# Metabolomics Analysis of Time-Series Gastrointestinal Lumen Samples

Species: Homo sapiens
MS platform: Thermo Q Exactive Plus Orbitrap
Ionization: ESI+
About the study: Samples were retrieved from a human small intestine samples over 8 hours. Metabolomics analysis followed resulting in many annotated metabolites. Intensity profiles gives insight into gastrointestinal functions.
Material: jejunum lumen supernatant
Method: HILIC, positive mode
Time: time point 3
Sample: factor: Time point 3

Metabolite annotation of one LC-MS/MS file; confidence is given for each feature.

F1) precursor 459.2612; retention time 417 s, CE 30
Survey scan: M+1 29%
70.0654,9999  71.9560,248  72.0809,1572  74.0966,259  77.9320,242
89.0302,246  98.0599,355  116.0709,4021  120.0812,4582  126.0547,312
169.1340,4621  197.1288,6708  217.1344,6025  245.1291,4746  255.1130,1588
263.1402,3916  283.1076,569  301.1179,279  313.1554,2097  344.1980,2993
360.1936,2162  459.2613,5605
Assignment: C24H35N4O5+; most likely C24H34N4O5 as [M+H]+. No structure assigned. Class: Polypeptides. Estimated probability 0.98.
Peak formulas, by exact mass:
  459.2613: precursor
  360.1936: C19H26N3O4+
  344.1980: C19H26N3O3+
  313.1554: C18H21N2O3+
  283.1076: C16H15N2O3+
  263.1402: C14H19N2O3+
  255.1130: C15H15N2O2+
  245.1291: C14H17N2O2+
  217.1344: C13H17N2O+
  197.1288: C10H17N2O2+
  169.1340: C9H17N2O+
  120.0812: C8H10N+
  116.0709: C5H10NO2+
  72.0809: C4H10N+
  70.0654: C4H8N+
Structure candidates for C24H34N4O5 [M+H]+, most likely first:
  CC(C)C(N)C(=O)N1CCCC1C(=O)NC(Cc1ccccc1)C(=O)N1CCCC1C(=O)O (in silico), p=0.18
  something else, p=0.82

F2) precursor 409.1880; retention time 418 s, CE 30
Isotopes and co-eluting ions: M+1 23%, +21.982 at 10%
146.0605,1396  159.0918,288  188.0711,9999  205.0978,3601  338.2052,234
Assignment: Ion formula C22H25N4O4+; adduct and structure open. Class: Indoles and derivatives. Estimated probability 0.99.
Peak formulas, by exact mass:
  205.0978: C11H13N2O2+
  188.0711: C11H10NO2+
  146.0605: C9H8NO+
Structure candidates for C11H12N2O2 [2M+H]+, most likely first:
  Tryptophan, NC(Cc1c[nH]c2ccccc12)C(=O)O, p=0.30
  something else, p=0.70

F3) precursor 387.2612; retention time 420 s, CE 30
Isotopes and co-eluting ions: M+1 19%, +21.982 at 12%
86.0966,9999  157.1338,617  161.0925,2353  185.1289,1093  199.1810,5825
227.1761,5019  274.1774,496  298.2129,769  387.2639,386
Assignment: C18H35N4O5+; most likely C18H34N4O5 as [M+H]+. No structure assigned. Class: Polypeptides. Estimated probability 0.99.
Peak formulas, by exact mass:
  387.2639: precursor
  298.2129: C15H28N3O3+
  274.1774: C12H24N3O4+
  227.1761: C12H23N2O2+
  199.1810: C11H23N2O+
  185.1289: C9H17N2O2+
  161.0925: C6H13N2O3+
  157.1338: C8H17N2O+
  86.0966: C5H12N+
Structure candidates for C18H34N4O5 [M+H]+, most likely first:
  CCC(C)C(NC(=O)C(N)CC(C)C)C(=O)NC(C)C(=O)NC(C)C(=O)O (in silico), p=0.04
  CCC(C)C(N)C(=O)NC(CC(C)C)C(=O)NC(C)C(=O)NC(C)C(=O)O (in silico), p=0.04
  CCC(C)C(N)C(=O)NC(C(=O)NC(C)C(=O)NC(C)C(=O)O)C(C)CC (in silico), p=0.04
  something else, p=0.88

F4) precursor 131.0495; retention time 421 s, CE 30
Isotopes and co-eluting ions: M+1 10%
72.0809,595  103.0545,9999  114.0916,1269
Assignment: Ion formula C9H7O+; adduct and structure open. Estimated probability 0.97.
Peak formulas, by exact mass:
  103.0545: C8H7+
Structure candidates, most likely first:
  Cinnamic acid, O=C(O)C=Cc1ccccc1 as [M+H-H2O]+, p=0.16
  Indenone, O=C1C=Cc2ccccc21 as [M+H]+, p=0.03
  4-Ethynylbenzaldehyde, C#Cc1ccc(C=O)cc1 as [M+H]+, p=0.03
  something else, p=0.78

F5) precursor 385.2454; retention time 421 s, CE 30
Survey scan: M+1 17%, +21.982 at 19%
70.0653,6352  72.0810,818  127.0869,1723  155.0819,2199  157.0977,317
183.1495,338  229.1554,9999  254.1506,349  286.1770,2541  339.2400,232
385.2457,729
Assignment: C18H33N4O5+; most likely C18H32N4O5 as [M+H]+. No structure assigned. Class: Polypeptides. Estimated probability 0.96.
Peak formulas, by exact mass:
  385.2457: precursor
  286.1770: C13H24N3O4+
  229.1554: C11H21N2O3+
  155.0819: C7H11N2O2+
  127.0869: C6H11N2O+
  72.0810: C4H10N+
  70.0653: C4H8N+
Structure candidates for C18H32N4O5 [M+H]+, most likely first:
  CCC(C)C(NC(=O)C1CCCN1C(=O)CNC(=O)C(N)C(C)C)C(=O)O (in silico), p=0.12
  CC(C)CC(NC(=O)C1CCCN1C(=O)CNC(=O)C(N)C(C)C)C(=O)O (in silico), p=0.07
  something else, p=0.81

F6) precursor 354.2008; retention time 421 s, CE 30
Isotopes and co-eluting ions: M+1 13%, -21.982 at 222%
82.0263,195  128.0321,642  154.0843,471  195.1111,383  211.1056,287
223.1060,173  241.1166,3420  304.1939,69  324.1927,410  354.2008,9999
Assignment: C15H29N3NaO5+; most likely C15H29N3O5 as [M+Na]+. No structure assigned. Estimated probability 0.98.
Peak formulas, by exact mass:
  354.2008: precursor
  241.1166: C9H18N2NaO4+
  223.1060: C9H16N2NaO3+
  211.1056: C8H16N2NaO3+
  195.1111: C8H16N2NaO2+
  154.0843: C6H13NNaO2+
  128.0321: C3H7NNaO3+
  82.0263: C2H5NNaO+

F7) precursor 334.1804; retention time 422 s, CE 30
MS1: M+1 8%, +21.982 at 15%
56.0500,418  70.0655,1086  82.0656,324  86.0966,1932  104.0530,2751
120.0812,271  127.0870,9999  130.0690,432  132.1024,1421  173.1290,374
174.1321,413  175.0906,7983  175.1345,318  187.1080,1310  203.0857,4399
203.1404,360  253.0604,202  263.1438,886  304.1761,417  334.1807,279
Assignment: C14H28N3O4S+; most likely C14H27N3O4S as [M+H]+. No structure assigned. Class: Carboxylic acids and derivatives. Estimated probability 0.97.
Peak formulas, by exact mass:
  334.1807: precursor
  263.1438: C11H23N2O3S+
  203.0857: C8H15N2O2S+
  187.1080: C8H15N2O3+
  175.0906: C7H15N2OS+
  174.1321: C9H20NS+
  132.1024: C6H14NO2+
  130.0690: C6H12NS+
  127.0870: C6H11N2O+
  104.0530: C4H10NS+
  86.0966: C5H12N+
  70.0655: C4H8N+
  56.0500: C3H6N+
Structure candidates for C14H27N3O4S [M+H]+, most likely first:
  Ala-Met-Ile, CCC(C)C(NC(=O)C(CCSC)NC(=O)C(C)N)C(=O)O, p=0.25
  something else, p=0.75

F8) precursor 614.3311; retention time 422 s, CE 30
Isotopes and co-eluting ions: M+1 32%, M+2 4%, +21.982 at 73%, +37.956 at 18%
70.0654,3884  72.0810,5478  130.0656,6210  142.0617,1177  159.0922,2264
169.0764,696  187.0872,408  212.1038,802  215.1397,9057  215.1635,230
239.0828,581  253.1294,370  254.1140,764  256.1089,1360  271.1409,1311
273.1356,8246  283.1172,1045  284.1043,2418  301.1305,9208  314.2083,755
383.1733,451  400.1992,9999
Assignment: C30H44N7O7+; most likely C30H43N7O7 as [M+H]+. No structure assigned. Class: Polypeptides. Estimated probability 0.99.
Peak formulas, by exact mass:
  400.1992: C20H26N5O4+
  314.2083: C15H28N3O4+
  301.1305: C15H17N4O3+
  284.1043: C15H14N3O3+
  283.1172: C12H17N3O5+•
  273.1356: C14H17N4O2+
  271.1409: C11H19N4O4+
  256.1089: C14H14N3O2+
  254.1140: C11H16N3O4+
  239.0828: C14H11N2O2+
  215.1397: C10H19N2O3+
  212.1038: C9H14N3O3+
  187.0872: C11H11N2O+
  169.0764: C11H9N2+
  159.0922: C10H11N2+
  142.0617: C5H8N3O2+
  130.0656: C9H8N+
  72.0810: C4H10N+
  70.0654: C4H8N+
Structure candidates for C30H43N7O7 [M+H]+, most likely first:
  CC(C)C(NC(=O)C1CCCN1C(=O)C(NC(=O)C(Cc1c[nH]c2ccccc12)NC(=O)C(N)CC(N)=O)C(C)C)C(=O)O (in silico), p=0.20
  something else, p=0.80
